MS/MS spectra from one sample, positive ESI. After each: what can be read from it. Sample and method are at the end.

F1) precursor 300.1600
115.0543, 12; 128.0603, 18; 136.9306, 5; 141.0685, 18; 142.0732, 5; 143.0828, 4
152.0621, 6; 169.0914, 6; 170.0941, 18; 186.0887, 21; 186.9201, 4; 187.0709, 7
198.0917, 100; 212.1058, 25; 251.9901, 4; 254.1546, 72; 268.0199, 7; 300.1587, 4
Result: Ion C18H22NO3+, likely [M+H]+ of C18H21NO3; structure open. (p = 0.92). RT = 1651 s.
Peak formulas, by exact mass: 115.0543: C9H7+ loss of C9H15NO3; 198.0917: C13H12NO+ loss of C5H10O2; 212.1058: C14H14NO+ loss of C4H8O2; 254.1546: C17H20NO+ loss of CH2O2; 300.1587: precursor

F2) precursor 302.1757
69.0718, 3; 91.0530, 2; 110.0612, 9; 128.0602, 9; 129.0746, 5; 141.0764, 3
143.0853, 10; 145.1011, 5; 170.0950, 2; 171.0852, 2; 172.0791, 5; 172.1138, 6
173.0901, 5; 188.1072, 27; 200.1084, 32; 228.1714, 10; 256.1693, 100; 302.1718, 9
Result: Ion C18H24NO3+, likely [M+H]+ of C18H23NO3; structure open. (p = 0.93). RT = 1544 s.
Peak formulas, by exact mass: 110.0612: C6H8NO+ loss of C12H16O2; 143.0853: C11H11+ loss of C7H13NO3; 145.1011: C11H13+ loss of C7H11NO3; 188.1072: C12H14NO+ loss of C6H10O2; 200.1084: C13H14NO+ loss of C5H10O2; 256.1693: C17H22NO+ loss of CH2O2; 302.1718: precursor

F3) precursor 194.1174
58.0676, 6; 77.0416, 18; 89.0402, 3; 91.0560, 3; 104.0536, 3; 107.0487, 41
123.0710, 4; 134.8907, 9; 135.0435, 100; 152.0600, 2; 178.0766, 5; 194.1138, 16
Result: The ion is C11H16NO2+. (p = 1.00). RT = 1782 s.
Peak formulas, by exact mass: 107.0487: C7H7O+ loss of C4H9NO; 135.0435: C8H7O2+ loss of C3H9N

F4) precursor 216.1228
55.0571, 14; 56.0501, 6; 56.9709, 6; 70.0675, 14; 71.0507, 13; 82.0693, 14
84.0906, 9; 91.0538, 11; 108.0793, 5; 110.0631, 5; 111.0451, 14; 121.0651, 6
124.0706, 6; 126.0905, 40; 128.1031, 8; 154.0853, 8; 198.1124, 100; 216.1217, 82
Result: The ion is C10H18NO4+. (p = 1.00). RT = 1880 s.
Peak formulas, by exact mass: 56.0501: C3H6N+ loss of C7H12O4; 91.0538: C7H7+ loss of C3H11NO4; 111.0451: C6H7O2+ loss of C4H11NO2; 121.0651: C8H9O+ loss of C2H9NO3; 126.0905: C7H12NO+ loss of C3H6O3; 154.0853: C8H12NO2+ loss of C2H6O2; 198.1124: C10H16NO3+ loss of H2O; 216.1217: precursor

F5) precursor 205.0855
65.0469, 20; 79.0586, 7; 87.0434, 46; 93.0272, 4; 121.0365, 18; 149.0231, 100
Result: The ion is C12H13O3+. (p = 0.99). RT = 2171 s.
Peak formulas, by exact mass: 87.0434: C4H7O2+ loss of C8H6O; 149.0231: C8H5O3+ loss of C4H8
Chance of each structure for C12H14O4 [M+H-H2O]+: Diethyl phthalate, CCOC(=O)c1ccccc1C(=O)OCC 0.13; Monobutyl phthalate, CCCCOC(=O)c1ccccc1C(=O)O 0.03; not listed 0.84

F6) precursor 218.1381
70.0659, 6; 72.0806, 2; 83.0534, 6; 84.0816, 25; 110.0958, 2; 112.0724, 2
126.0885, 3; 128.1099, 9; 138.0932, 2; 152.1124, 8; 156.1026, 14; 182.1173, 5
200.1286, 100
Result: The ion is C10H20NO4+. (p = 1.00). RT = 2088 s.
Peak formulas, by exact mass: 70.0659: C4H8N+ loss of C6H12O4; 84.0816: C5H10N+ loss of C5H10O4; 156.1026: C8H14NO2+ loss of C2H6O2; 182.1173: C10H16NO2+ loss of 2 H2O; 200.1286: C10H18NO3+ loss of H2O

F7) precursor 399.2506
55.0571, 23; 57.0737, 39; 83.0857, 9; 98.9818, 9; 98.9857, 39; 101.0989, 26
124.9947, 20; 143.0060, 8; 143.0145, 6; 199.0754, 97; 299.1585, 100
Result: Level 2: Tri(butoxyethyl)phosphate | C18H39O7P | [M+H]+ | CCCCOCCOP(=O)(OCCOCCCC)OCCOCCCC. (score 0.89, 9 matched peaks). RT = 1837 s.
Peak formulas, by exact mass: 83.0857: C6H11+

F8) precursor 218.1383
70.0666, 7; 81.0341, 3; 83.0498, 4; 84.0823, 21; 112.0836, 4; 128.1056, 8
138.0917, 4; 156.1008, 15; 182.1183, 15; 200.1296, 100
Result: The ion is C10H20NO4+. (p = 1.00). RT = 1876 s.
Peak formulas, by exact mass: 156.1008: C8H14NO2+ loss of C2H6O2; 182.1183: C10H16NO2+ loss of 2 H2O; 200.1296: C10H18NO3+ loss of H2O

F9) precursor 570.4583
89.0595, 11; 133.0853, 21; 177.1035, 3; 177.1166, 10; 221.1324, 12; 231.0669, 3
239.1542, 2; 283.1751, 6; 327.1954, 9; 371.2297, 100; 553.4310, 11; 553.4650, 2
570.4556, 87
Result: Ion C29H64NO9+, likely [M+NH4]+ of C29H60O9; structure open. (p = 0.95). RT = 1990 s.
Peak formulas, by exact mass: 89.0595: C4H9O2+; 133.0853: C6H13O3+; 221.1324: C17H17+; 283.1751: C12H27O7+; 371.2297: C16H35O9+ loss of C13H29N; 553.4310: C29H61O9+ loss of NH3; 570.4556: precursor
Chance of each structure for C29H60O9 [M+NH4]+: CCCCCCCCCCCC(C)OCCOCCOCCOCCOCCOCCOCCOCCO 0.23; CCCCCCCCCCCCCOCCOCCOCCOCCOCCOCCOCCOCCO 0.06; CCCCCCC(CCCCCC)OCCOCCOCCOCCOCCOCCOCCOCCO (in silico) 0.03; not listed 0.68

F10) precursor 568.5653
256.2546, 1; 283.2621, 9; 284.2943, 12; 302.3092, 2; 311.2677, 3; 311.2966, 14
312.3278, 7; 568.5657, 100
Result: The ion is C36H74NO3+. (p = 0.99). RT = 2168 s.
Peak formulas, by exact mass: 283.2621: C18H35O2+; 284.2943: C18H38NO+; 311.2966: C20H39O2+; 312.3278: C20H42NO+; 568.5657: precursor

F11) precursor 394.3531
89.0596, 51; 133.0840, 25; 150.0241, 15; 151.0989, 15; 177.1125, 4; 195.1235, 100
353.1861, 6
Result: Ion C21H48NO5+, likely [M+NH4]+ of C21H44O5; structure open. Likely class: Organooxygen compounds. (p = 0.97). RT = 1994 s.
Peak formulas, by exact mass: 195.1235: C8H19O5+ loss of C13H29N
Chance of each structure for C21H44O5 [M+NH4]+: 2-[2-[2-(2-tridecoxyethoxy)ethoxy]ethoxy]ethanol, CCCCCCCCCCCCCOCCOCCOCCOCCO 0.13; 2-[2-[2-(2-tridecan-7-yloxyethoxy)ethoxy]ethoxy]ethanol, CCCCCCC(CCCCCC)OCCOCCOCCOCCO 0.06; CCCCCCCCCCCC(C)OCCOCCOCCOCCO (in silico) 0.04; not listed 0.77

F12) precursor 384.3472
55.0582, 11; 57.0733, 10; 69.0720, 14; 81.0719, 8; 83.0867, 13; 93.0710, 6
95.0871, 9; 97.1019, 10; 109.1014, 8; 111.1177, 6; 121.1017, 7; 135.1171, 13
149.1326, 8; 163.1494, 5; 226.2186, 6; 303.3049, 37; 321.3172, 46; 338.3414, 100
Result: Ion C23H46NO3+, likely [M+H]+ of C23H45NO3; structure open. (p = 0.93). RT = 2077 s.
Peak formulas, by exact mass: 83.0867: C6H11+; 93.0710: C7H9+; 97.1019: C7H13+; 109.1014: C8H13+; 111.1177: C8H15+; 121.1017: C9H13+; 135.1171: C10H15+; 149.1326: C11H17+; 163.1494: C12H19+; 303.3049: C22H39+ loss of CH7NO3; 321.3172: C22H41O+ loss of CH5NO2; 338.3414: C22H44NO+ loss of CH2O2

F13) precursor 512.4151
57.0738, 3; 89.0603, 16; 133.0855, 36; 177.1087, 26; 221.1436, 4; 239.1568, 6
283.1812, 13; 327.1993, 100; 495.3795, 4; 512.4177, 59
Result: Ion C26H58NO8+, likely [M+NH4]+ of C26H54O8; structure open. (p = 0.95). RT = 1935 s.
Peak formulas, by exact mass: 89.0603: C4H9O2+; 133.0855: C6H13O3+; 327.1993: C14H31O8+ loss of C12H27N; 512.4177: precursor
Chance of each structure for C26H54O8 [M+NH4]+: Dodecylheptaglycol, CCCCCCCCCCCCOCCOCCOCCOCCOCCOCCOCCO 0.18; CCCCCCCCCCC(C)OCCOCCOCCOCCOCCOCCOCCO (in silico) 0.07; CCCCCCCC(CCCC)OCCOCCOCCOCCOCCOCCOCCO 0.06; not listed 0.69

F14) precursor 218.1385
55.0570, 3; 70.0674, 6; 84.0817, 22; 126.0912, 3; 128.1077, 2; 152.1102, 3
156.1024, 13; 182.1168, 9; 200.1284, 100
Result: The ion is C10H20NO4+. (p = 1.00). RT = 1787 s.
Peak formulas, by exact mass: 84.0817: C5H10N+ loss of C5H10O4; 156.1024: C8H14NO2+ loss of C2H6O2; 182.1168: C10H16NO2+ loss of 2 H2O; 200.1284: C10H18NO3+ loss of H2O

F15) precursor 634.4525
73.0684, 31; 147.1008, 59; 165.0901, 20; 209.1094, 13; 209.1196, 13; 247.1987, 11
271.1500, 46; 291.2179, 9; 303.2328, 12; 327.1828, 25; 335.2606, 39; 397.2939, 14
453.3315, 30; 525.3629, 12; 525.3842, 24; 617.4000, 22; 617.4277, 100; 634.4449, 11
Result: The ion is C33H64NO10+. (p = 0.96). RT = 1848 s.
Peak formulas, by exact mass: 147.1008: C7H15O3+; 165.0901: C10H13O2+; 209.1196: C15H15N+•; 271.1500: C21H19+; 291.2179: C15H31O5+; 303.2328: C20H31O2+; 397.2939: C23H41O5+; 525.3629: C26H53O10+ loss of C7H11N; 617.4277: C33H61O10+ loss of NH3

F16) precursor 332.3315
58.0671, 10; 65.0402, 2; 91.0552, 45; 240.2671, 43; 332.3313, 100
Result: [M]+ of C23H42N: Benzyl-dimethyl-tetradecylammonium, CCCCCCCCCCCCCC[N+](C)(C)Cc1ccccc1, or an isomer much like it. (p = 0.96). RT = 1868 s.
Peak formulas, by exact mass: 91.0552: C7H7+; 240.2671: C16H34N+ loss of C7H8; 332.3313: precursor
Chance of each structure for C23H42N [M]+: Benzyl-dimethyl-tetradecylammonium, CCCCCCCCCCCCCC[N+](C)(C)Cc1ccccc1 0.96; not listed 0.04

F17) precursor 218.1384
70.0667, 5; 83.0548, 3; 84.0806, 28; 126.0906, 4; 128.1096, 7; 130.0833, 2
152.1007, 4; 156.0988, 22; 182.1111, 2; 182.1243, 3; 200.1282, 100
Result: The ion is C10H20NO4+. Another ion of the same compound would help confirm this. (p = 0.92). RT = 1783 s.
Peak formulas, by exact mass: 84.0806: C5H10N+ loss of C5H10O4; 200.1282: C10H18NO3+ loss of H2O

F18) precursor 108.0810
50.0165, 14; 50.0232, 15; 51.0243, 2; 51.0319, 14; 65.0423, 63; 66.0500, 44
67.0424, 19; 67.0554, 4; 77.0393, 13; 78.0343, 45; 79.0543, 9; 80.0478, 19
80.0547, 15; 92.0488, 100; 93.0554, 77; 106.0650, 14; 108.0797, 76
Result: 3,5-Dimethylpyridine, C7H9N, [M+H]+, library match (level 2). SMILES Cc1cncc(C)c1 Alternative with the same formula: 2,6-Dimethylpyridine (Cc1cccc(C)n1). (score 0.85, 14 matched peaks). RT = 2165 s.
Peak formulas, by exact mass: 77.0393: C6H5+ loss of CH5N; 78.0343: C5H4N+ loss of C2H6; 79.0543: C6H7+ loss of CH3N; 92.0488: C6H6N+ loss of CH4; 108.0797: precursor

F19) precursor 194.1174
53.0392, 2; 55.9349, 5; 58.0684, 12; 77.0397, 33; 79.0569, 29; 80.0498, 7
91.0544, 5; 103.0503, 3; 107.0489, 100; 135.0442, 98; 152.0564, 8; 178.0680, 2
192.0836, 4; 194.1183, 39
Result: The ion is C11H16NO2+. (p = 1.00). RT = 1881 s.
Peak formulas, by exact mass: 77.0397: C6H5+ loss of C5H11NO2; 80.0498: C5H6N+ loss of C6H10O2; 91.0544: C7H7+ loss of C4H9NO2; 107.0489: C7H7O+ loss of C4H9NO; 135.0442: C8H7O2+ loss of C3H9N; 194.1183: precursor

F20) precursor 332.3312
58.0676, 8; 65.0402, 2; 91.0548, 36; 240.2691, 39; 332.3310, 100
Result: [M]+ of C23H42N: Benzyl-dimethyl-tetradecylammonium, CCCCCCCCCCCCCC[N+](C)(C)Cc1ccccc1, or an isomer much like it. (p = 0.96). RT = 1869 s.
Peak formulas, by exact mass: 91.0548: C7H7+; 240.2691: C16H34N+ loss of C7H8; 332.3310: precursor
Chance of each structure for C23H42N [M]+: Benzyl-dimethyl-tetradecylammonium, CCCCCCCCCCCCCC[N+](C)(C)Cc1ccccc1 0.96; not listed 0.04

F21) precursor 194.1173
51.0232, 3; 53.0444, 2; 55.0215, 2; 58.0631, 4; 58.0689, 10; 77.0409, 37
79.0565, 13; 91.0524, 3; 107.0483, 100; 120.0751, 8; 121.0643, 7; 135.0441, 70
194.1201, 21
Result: The ion is C11H16NO2+. (p = 1.00). RT = 1871 s.
Peak formulas, by exact mass: 107.0483: C7H7O+ loss of C4H9NO; 121.0643: C8H9O+ loss of C3H7NO; 135.0441: C8H7O2+ loss of C3H9N

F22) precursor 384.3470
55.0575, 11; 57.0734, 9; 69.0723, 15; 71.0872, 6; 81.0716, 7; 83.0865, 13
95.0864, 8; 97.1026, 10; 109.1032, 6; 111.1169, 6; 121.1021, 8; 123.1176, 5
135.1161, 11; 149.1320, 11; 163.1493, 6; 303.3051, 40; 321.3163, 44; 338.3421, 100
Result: Ion C23H46NO3+, likely [M+H]+ of C23H45NO3; structure open. (p = 0.96). RT = 2071 s.
Peak formulas, by exact mass: 83.0865: C6H11+; 95.0864: C7H11+; 111.1169: C8H15+; 121.1021: C9H13+; 123.1176: C9H15+; 135.1161: C10H15+; 149.1320: C11H17+; 163.1493: C12H19+; 303.3051: C22H39+ loss of CH7NO3; 321.3163: C22H41O+ loss of CH5NO2; 338.3421: C22H44NO+ loss of CH2O2

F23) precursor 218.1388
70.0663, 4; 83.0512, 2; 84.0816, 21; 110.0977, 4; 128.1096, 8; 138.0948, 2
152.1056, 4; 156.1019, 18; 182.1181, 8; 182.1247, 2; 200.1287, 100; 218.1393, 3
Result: Level 3: related to the [M+H]+ ion of swainsonine, OC1CN2CCCC(O)C2C1O, with +C2H4O (+44.0262 Da). (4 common, 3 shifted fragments) So [M+H]+ of C10H19NO4. The link is tentative. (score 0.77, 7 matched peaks). RT = 1871 s.
Peak formulas, by exact mass: 70.0663: C4H8N+ loss of C6H12O4; 84.0816: C5H10N+ loss of C5H10O4; 110.0977: C7H12N+ loss of C3H8O4; 156.1019: C8H14NO2+ loss of C2H6O2; 182.1181: C10H16NO2+ loss of 2 H2O; 200.1287: C10H18NO3+ loss of H2O; 218.1393: precursor

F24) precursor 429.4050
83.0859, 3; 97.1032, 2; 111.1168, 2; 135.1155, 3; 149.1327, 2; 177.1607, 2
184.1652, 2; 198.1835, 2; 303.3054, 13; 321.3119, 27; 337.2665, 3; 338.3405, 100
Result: The ion is C25H53N2O3+. (p = 0.97). RT = 2071 s.
Peak formulas, by exact mass: 303.3054: C22H39+ loss of C3H14N2O3; 338.3405: C22H44NO+ loss of C3H9NO2

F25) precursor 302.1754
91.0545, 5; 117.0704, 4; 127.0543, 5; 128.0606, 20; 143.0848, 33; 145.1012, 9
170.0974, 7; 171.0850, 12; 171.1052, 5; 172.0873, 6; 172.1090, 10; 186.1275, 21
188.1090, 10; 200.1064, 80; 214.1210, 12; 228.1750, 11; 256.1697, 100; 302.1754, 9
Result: Ion C18H24NO3+, likely [M+H]+ of C18H23NO3; structure open. (p = 0.94). RT = 1500 s.
Peak formulas, by exact mass: 91.0545: C7H7+; 117.0704: C9H9+ loss of C9H15NO3; 127.0543: C10H7+ loss of C8H17NO3; 143.0848: C11H11+ loss of C7H13NO3; 145.1012: C11H13+ loss of C7H11NO3; 170.0974: C12H12N+ loss of C6H12O3; 186.1275: C13H16N+ loss of C5H8O3; 200.1064: C13H14NO+ loss of C5H10O2; 228.1750: C16H22N+ loss of C2H2O3; 256.1697: C17H22NO+ loss of CH2O2; 302.1754: precursor

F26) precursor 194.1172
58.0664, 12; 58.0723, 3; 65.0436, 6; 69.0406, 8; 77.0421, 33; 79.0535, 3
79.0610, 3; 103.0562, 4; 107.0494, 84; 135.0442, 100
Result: The ion is C11H16NO2+. (p = 1.00). RT = 2168 s.
Peak formulas, by exact mass: 58.0664: C3H8N+ loss of C8H8O2; 107.0494: C7H7O+ loss of C4H9NO; 135.0442: C8H7O2+ loss of C3H9N

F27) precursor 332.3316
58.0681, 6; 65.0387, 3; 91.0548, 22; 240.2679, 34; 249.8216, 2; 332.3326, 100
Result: [M]+ of C23H42N: Benzyl-dimethyl-tetradecylammonium, CCCCCCCCCCCCCC[N+](C)(C)Cc1ccccc1, or an isomer much like it. (p = 0.97). RT = 1872 s.
Peak formulas, by exact mass: 65.0387: C5H5+; 91.0548: C7H7+; 240.2679: C16H34N+ loss of C7H8; 332.3326: precursor
Chance of each structure for C23H42N [M]+: Benzyl-dimethyl-tetradecylammonium, CCCCCCCCCCCCCC[N+](C)(C)Cc1ccccc1 0.97; not listed 0.03

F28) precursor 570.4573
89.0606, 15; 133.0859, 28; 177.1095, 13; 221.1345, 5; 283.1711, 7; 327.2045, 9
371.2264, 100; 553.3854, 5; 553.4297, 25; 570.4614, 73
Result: Ion C29H64NO9+, likely [M+NH4]+ of C29H60O9; structure open. Likely class: Organooxygen compounds. (p = 0.96). RT = 1988 s.
Peak formulas, by exact mass: 89.0606: C4H9O2+; 133.0859: C6H13O3+; 371.2264: C16H35O9+ loss of C13H29N; 553.4297: C29H61O9+ loss of NH3; 570.4614: precursor
Chance of each structure for C29H60O9 [M+NH4]+: CCCCCCCCCCCC(C)OCCOCCOCCOCCOCCOCCOCCOCCO 0.23; CCCCCCCCCCCCCOCCOCCOCCOCCOCCOCCOCCOCCO 0.06; CCCCCCC(CCCCCC)OCCOCCOCCOCCOCCOCCOCCOCCO (in silico) 0.03; not listed 0.68

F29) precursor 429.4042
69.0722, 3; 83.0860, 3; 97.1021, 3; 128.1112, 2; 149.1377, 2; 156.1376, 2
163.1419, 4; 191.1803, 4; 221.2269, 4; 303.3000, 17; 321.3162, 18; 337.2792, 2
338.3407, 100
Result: The ion is C25H53N2O3+. (p = 0.97). RT = 2068 s.
Peak formulas, by exact mass: 221.2269: C16H29+; 303.3000: C17H39N2O2+ loss of C8H14O; 321.3162: C22H41O+ loss of C3H12N2O2; 338.3407: C22H44NO+ loss of C3H9NO2

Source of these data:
Source given for the study: vinegar
Mass spectrometer: Agilent 5977B,  TripleTOF5600
Material: commercial vinegar
Data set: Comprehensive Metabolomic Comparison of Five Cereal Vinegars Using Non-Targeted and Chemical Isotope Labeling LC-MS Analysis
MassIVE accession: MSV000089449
